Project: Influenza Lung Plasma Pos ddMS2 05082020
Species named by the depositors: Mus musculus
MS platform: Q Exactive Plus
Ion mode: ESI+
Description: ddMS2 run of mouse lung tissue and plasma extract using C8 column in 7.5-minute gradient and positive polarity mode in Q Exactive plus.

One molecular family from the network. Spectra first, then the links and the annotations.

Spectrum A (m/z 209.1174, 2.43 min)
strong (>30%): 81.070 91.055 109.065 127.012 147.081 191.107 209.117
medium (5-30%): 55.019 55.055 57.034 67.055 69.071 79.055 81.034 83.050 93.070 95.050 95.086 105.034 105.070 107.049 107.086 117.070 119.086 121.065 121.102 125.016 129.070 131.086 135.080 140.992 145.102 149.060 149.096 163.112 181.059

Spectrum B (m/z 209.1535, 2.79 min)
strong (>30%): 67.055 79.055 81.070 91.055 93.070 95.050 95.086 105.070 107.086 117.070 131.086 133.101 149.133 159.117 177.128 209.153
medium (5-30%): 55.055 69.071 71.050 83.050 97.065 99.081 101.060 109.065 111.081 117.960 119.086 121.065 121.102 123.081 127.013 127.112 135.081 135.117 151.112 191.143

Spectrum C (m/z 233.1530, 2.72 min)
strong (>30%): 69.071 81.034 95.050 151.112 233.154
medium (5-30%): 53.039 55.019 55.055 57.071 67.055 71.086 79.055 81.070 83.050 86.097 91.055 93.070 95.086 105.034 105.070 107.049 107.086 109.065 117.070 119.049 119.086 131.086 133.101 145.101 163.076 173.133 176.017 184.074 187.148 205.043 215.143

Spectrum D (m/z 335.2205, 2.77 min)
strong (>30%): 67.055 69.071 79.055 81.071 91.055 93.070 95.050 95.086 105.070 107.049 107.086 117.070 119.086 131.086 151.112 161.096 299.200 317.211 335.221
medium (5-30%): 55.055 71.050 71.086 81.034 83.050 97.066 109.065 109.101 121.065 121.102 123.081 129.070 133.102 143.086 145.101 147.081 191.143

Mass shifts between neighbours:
B to D: +126.067, +C7H10O2
C to D: +102.068, +C5H10O2
A to D: +126.103, +C8H14O

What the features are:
D: Formula C20H30O4, ion [M+H]+. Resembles 14-deoxyandrographolide (C1(O)CCC2(C)C(CCC3=CCOC3=O)C(=C)CCC2C1(C)CO) but not peak for peak; possibly an isomer. The isomer 7-hydroxy-1,4a-dimethyl-9-oxo-7-propan-2-yl-2,3,4,4b,5,6,10,10a-octahydrophenanthrene-1-carboxylic acid (CC(C)C1(O)C=C2C(=O)CC3C(C)(C(=O)O)CCCC3(C)C2CC1) fits about as well. (Lipids and lipid-like molecules > Prenol lipids)
B: The ion is C13H21O2+.
C: The ion is C15H21O2+. May be an in-source fragment.
A: The ion is C12H17O3+.
